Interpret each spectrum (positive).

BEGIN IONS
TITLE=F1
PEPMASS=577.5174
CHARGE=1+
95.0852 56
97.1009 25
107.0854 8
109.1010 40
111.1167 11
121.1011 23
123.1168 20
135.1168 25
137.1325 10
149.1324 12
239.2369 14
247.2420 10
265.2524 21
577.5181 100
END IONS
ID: Ion formula C37H69O4+; adduct and structure open. Confidence 1.00. Observed at 25.5 min.
Assigned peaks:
95.0852: C7H11+
97.1009: C7H13+
107.0854: C8H11+
109.1010: C8H13+
111.1167: C8H15+
121.1011: C9H13+
123.1168: C9H15+
135.1168: C10H15+
137.1325: C10H17+
149.1324: C11H17+
239.2369: C16H31O+
247.2420: C18H31+
265.2524: C18H33O+
577.5181: C37H69O4+ precursor

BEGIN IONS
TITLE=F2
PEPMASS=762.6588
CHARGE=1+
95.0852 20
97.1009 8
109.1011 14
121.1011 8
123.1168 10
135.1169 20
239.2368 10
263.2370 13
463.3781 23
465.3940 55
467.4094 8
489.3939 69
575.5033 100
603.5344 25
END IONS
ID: [M+NH4]+ of TG 44:3, C47H84O6 (rule-based lipid annotation). Observed at 25.6 min.
Assigned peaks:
95.0852: C7H11+
97.1009: C7H13+
109.1011: C8H13+
121.1011: C9H13+
123.1168: C9H15+
135.1169: C10H15+
239.2368: C16H31O+
263.2370: C18H31O+
463.3781: C29H51O4+
465.3940: C29H53O4+
467.4094: C29H55O4+
489.3939: C31H53O4+
575.5033: C37H67O4+
603.5344: C39H71O4+

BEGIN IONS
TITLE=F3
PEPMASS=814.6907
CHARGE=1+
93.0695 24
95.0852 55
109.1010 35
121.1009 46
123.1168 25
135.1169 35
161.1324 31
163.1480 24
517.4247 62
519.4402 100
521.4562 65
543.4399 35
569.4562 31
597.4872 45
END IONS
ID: [M+NH4]+ of TG 48:5, C51H88O6 (rule-based lipid annotation). Sum composition; the individual chains are not resolved. Observed at 25.6 min.
Assigned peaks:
93.0695: C7H9+
95.0852: C7H11+
109.1010: C8H13+
121.1009: C9H13+
123.1168: C9H15+
135.1169: C10H15+
161.1324: C12H17+
163.1480: C12H19+
517.4247: C33H57O4+
519.4402: C33H59O4+
521.4562: C33H61O4+
543.4399: C35H59O4+
569.4562: C37H61O4+
597.4872: C39H65O4+

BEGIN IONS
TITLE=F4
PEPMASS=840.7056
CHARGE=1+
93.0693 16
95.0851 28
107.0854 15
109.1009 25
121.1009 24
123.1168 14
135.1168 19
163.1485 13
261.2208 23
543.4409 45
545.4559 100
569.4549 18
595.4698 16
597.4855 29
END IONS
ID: Lipid: TG 50:6 (C53H90O6, [M+NH4]+). Only the total of carbons and double bonds is known. Observed at 25.7 min.
Assigned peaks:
93.0693: C7H9+
95.0851: C7H11+
107.0854: C8H11+
109.1009: C8H13+
121.1009: C9H13+
123.1168: C9H15+
135.1168: C10H15+
163.1485: C12H19+
261.2208: C18H29O+
543.4409: C35H59O4+
545.4559: C35H61O4+
569.4549: C37H61O4+
595.4698: C39H63O4+
597.4855: C39H65O4+

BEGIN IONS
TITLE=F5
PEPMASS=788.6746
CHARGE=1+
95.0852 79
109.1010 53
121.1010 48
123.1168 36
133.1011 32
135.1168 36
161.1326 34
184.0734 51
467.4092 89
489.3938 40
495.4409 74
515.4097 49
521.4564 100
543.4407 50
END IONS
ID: Lipid: TG 46:4 (C49H86O6, [M+NH4]+). Sum composition; the individual chains are not resolved. Observed at 25.7 min.
Assigned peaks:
95.0852: C7H11+
109.1010: C8H13+
121.1010: C9H13+
123.1168: C9H15+
133.1011: C10H13+
135.1168: C10H15+
161.1326: C12H17+
467.4092: C29H55O4+
489.3938: C31H53O4+
495.4409: C31H59O4+
515.4097: C33H55O4+
521.4564: C33H61O4+
543.4407: C35H59O4+

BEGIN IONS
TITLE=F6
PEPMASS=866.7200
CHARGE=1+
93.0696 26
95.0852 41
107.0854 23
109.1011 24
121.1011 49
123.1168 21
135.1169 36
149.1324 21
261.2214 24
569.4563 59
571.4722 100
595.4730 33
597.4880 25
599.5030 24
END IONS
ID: triacylglycerol; TG 52:7; C55H92O6; [M+NH4]+. Only the total of carbons and double bonds is known. Observed at 25.7 min.
Assigned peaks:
93.0696: C7H9+
95.0852: C7H11+
107.0854: C8H11+
109.1011: C8H13+
121.1011: C9H13+
123.1168: C9H15+
135.1169: C10H15+
149.1324: C11H17+
261.2214: C18H29O+
569.4563: C37H61O4+
571.4722: C37H63O4+
595.4730: C39H63O4+
597.4880: C39H65O4+
599.5030: C39H67O4+

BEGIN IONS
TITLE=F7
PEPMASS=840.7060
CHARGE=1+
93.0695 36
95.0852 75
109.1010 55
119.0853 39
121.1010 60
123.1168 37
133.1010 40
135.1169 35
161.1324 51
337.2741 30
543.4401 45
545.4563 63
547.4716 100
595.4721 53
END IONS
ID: Level 3: TG 50:6 | C53H90O6 | [M+NH4]+. Only the total of carbons and double bonds is known. Observed at 25.8 min.
Assigned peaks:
93.0695: C7H9+
95.0852: C7H11+
109.1010: C8H13+
119.0853: C9H11+
121.1010: C9H13+
123.1168: C9H15+
133.1010: C10H13+
135.1169: C10H15+
161.1324: C12H17+
337.2741: C21H37O3+
543.4401: C35H59O4+
545.4563: C35H61O4+
547.4716: C35H63O4+
595.4721: C39H63O4+

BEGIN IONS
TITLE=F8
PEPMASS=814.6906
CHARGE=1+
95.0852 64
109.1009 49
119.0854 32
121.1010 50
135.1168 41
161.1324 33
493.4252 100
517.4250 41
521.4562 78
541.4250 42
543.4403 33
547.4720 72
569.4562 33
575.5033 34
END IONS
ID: triacylglycerol; TG 48:5; C51H88O6; [M+NH4]+. Observed at 25.8 min.
Assigned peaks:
95.0852: C7H11+
109.1009: C8H13+
119.0854: C9H11+
121.1010: C9H13+
135.1168: C10H15+
161.1324: C12H17+
493.4252: C31H57O4+
517.4250: C33H57O4+
521.4562: C33H61O4+
541.4250: C35H57O4+
543.4403: C35H59O4+
547.4720: C35H63O4+
569.4562: C37H61O4+
575.5033: C37H67O4+

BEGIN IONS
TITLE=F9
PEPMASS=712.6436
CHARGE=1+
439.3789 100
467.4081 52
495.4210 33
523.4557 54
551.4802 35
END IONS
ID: Ion formula probably C43H86NO6+. Observed at 25.8 min.
Assigned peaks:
439.3789: C27H51O4+
467.4081: C29H55O4+

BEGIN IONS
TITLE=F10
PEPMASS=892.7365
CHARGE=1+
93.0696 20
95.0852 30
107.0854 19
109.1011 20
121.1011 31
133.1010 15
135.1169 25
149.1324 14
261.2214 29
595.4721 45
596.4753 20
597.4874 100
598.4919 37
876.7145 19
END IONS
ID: Lipid: TG 54:8 (C57H94O6, [M+NH4]+). Only the total of carbons and double bonds is known. Observed at 25.8 min.
Assigned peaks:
93.0696: C7H9+
95.0852: C7H11+
107.0854: C8H11+
109.1011: C8H13+
121.1011: C9H13+
133.1010: C10H13+
135.1169: C10H15+
149.1324: C11H17+
261.2214: C18H29O+
595.4721: C39H63O4+
597.4874: C39H65O4+

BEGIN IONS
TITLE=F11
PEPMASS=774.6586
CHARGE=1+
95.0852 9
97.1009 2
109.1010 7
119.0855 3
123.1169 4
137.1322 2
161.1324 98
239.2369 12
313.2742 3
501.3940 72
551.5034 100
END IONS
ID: Likely formula C48H84O6 ([M+NH4]+, ion C48H88NO6+). Likely class: Glycerolipids. Confidence 1.00. Observed at 25.9 min.
Assigned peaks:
95.0852: C7H11+
109.1010: C8H13+
123.1169: C9H15+
161.1324: C12H17+
239.2369: C16H31O+
501.3940: C32H53O4+
551.5034: C35H67O4+
Ranked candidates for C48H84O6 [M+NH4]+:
CCCCCCCCCCCCCCCC(=O)OCC(COC(=O)CCCCCCCCCCCCCCC)OC(=O)C(C)c1ccc(CC(C)C)cc1: 30%
CCCCCCCCCCCCCCCC(=O)OCC(COC(=O)C(C)c1ccc(CC(C)C)cc1)OC(=O)CCCCCCCCCCCCCCC (in silico): 3%
not listed: 67%

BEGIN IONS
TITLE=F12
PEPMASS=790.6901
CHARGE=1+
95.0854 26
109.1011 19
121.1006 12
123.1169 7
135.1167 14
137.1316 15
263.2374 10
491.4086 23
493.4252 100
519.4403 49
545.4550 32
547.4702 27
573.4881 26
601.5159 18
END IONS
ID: triacylglycerol; TG 46:3; C49H88O6; [M+NH4]+. Observed at 25.9 min.
Assigned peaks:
95.0854: C7H11+
109.1011: C8H13+
121.1006: C9H13+
123.1169: C9H15+
135.1167: C10H15+
137.1316: C10H17+
263.2374: C18H31O+
491.4086: C31H55O4+
493.4252: C31H57O4+
519.4403: C33H59O4+
545.4550: C35H61O4+
547.4702: C35H63O4+
573.4881: C37H65O4+

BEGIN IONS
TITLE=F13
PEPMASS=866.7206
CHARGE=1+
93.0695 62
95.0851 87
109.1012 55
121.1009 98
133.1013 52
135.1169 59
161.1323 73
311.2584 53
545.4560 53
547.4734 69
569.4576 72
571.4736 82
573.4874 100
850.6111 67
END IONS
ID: Ion formula C55H96NO6+; adduct and structure open. Likely class: Glycerolipids. Confidence 1.00. Observed at 25.9 min.
Assigned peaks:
93.0695: C7H9+
95.0851: C7H11+
109.1012: C8H13+
121.1009: C9H13+
133.1013: C10H13+
135.1169: C10H15+
161.1323: C12H17+
311.2584: C19H35O3+
545.4560: C35H61O4+
547.4734: C35H63O4+
569.4576: C37H61O4+
571.4736: C37H63O4+
573.4874: C37H65O4+

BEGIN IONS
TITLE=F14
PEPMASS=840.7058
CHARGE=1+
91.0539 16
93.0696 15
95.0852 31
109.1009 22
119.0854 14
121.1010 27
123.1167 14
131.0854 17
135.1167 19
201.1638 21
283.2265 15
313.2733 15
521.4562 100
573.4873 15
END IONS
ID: Likely formula C53H90O6 ([M+NH4]+, ion C53H94NO6+). Confidence 0.97. Observed at 25.9 min.
Assigned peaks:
91.0539: C7H7+
93.0696: C7H9+
95.0852: C7H11+
109.1009: C8H13+
119.0854: C9H11+
121.1010: C9H13+
123.1167: C9H15+
131.0854: C10H11+
135.1167: C10H15+
201.1638: C15H21+
283.2265: C17H31O3+
313.2733: C19H37O3+
521.4562: C33H61O4+
573.4873: C37H65O4+

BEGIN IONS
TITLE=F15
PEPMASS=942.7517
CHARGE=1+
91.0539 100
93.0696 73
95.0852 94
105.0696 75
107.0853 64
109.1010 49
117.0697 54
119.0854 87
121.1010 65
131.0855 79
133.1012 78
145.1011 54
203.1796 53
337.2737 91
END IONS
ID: Likely formula C61H96O6 ([M+NH4]+, ion C61H100NO6+). Confidence 0.98. Observed at 25.9 min.
Assigned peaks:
91.0539: C7H7+
93.0696: C7H9+
95.0852: C7H11+
105.0696: C8H9+
107.0853: C8H11+
109.1010: C8H13+
117.0697: C9H9+
119.0854: C9H11+
121.1010: C9H13+
131.0855: C10H11+
133.1012: C10H13+
145.1011: C11H13+
203.1796: C15H23+
337.2737: C21H37O3+

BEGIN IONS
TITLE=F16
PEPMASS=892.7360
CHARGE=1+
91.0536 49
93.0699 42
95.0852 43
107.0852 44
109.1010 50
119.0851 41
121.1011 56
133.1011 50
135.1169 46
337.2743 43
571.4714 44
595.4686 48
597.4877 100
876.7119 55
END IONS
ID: [M+NH4]+ of TG 54:8, C57H94O6 (rule-based lipid annotation). Only the total of carbons and double bonds is known. Observed at 26.0 min.
Assigned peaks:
91.0536: C7H7+
93.0699: C7H9+
95.0852: C7H11+
107.0852: C8H11+
109.1010: C8H13+
119.0851: C9H11+
121.1011: C9H13+
133.1011: C10H13+
135.1169: C10H15+
337.2743: C21H37O3+
571.4714: C37H63O4+
597.4877: C39H65O4+

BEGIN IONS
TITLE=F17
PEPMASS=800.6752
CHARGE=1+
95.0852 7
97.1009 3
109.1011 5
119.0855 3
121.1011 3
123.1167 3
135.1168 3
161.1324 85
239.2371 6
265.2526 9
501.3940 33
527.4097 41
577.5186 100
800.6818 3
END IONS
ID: Ion formula probably C50H90NO6+. Observed at 26.0 min.
Assigned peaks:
95.0852: C7H11+
109.1011: C8H13+
161.1324: C12H17+
239.2371: C16H31O+
265.2526: C18H33O+
501.3940: C32H53O4+
527.4097: C34H55O4+
577.5186: C37H69O4+
800.6818: C50H90NO6+ precursor

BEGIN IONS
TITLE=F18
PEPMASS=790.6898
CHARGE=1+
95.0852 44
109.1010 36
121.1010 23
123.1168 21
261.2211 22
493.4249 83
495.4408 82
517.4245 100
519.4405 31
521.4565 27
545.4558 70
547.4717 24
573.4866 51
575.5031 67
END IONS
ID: Level 3: TG 46:3 | C49H88O6 | [M+NH4]+. Sum composition; the individual chains are not resolved. Observed at 26.0 min.
Assigned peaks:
95.0852: C7H11+
109.1010: C8H13+
121.1010: C9H13+
123.1168: C9H15+
261.2211: C18H29O+
493.4249: C31H57O4+
495.4408: C31H59O4+
517.4245: C33H57O4+
519.4405: C33H59O4+
521.4565: C33H61O4+
545.4558: C35H61O4+
547.4717: C35H63O4+
573.4866: C37H65O4+
575.5031: C37H67O4+

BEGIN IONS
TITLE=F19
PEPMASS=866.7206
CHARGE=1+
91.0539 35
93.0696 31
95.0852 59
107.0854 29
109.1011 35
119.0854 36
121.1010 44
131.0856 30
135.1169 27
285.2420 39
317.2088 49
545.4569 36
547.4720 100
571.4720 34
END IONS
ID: [M+NH4]+ of TG 52:7, C55H92O6 (rule-based lipid annotation). Only the total of carbons and double bonds is known. Observed at 26.0 min.
Assigned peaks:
91.0539: C7H7+
93.0696: C7H9+
95.0852: C7H11+
107.0854: C8H11+
109.1011: C8H13+
119.0854: C9H11+
121.1010: C9H13+
131.0856: C10H11+
135.1169: C10H15+
285.2420: C17H33O3+
545.4569: C35H61O4+
547.4720: C35H63O4+
571.4720: C37H63O4+

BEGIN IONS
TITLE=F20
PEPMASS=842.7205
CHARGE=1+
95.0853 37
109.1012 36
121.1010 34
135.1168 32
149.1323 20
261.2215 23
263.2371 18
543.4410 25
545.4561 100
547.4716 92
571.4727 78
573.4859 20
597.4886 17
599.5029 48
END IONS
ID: [M+NH4]+ of TG 50:5, C53H92O6 (rule-based lipid annotation). Observed at 26.1 min.
Assigned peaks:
95.0853: C7H11+
109.1012: C8H13+
121.1010: C9H13+
135.1168: C10H15+
149.1323: C11H17+
261.2215: C18H29O+
263.2371: C18H31O+
543.4410: C35H59O4+
545.4561: C35H61O4+
547.4716: C35H63O4+
571.4727: C37H63O4+
573.4859: C37H65O4+
597.4886: C39H65O4+
599.5029: C39H67O4+

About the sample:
Organism or sample type: Homo sapiens
Extract: modified Folch chloroform/methanol
Material: plasma
Method: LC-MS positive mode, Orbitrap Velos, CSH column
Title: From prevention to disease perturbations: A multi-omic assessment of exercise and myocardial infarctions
